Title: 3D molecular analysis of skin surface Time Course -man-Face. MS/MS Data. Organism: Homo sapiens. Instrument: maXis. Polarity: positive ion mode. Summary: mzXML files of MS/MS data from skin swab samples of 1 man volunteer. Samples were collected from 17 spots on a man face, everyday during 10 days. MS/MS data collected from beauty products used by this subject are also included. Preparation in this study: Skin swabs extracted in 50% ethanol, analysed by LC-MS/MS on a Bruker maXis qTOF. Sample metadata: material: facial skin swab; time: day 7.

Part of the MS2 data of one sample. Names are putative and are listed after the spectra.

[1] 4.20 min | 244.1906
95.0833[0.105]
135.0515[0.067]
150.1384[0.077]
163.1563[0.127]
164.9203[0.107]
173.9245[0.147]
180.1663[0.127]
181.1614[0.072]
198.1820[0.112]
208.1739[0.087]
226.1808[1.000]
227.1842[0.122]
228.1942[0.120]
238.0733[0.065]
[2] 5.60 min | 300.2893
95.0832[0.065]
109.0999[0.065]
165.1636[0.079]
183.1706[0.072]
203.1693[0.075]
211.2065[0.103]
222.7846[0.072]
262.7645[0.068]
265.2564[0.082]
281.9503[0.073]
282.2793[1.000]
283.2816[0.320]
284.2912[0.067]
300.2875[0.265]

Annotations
1 (244.1906): Ion formula C13H26NO3+; adduct and structure open.
2 (300.2893): Ion formula C18H38NO2+; adduct and structure open.
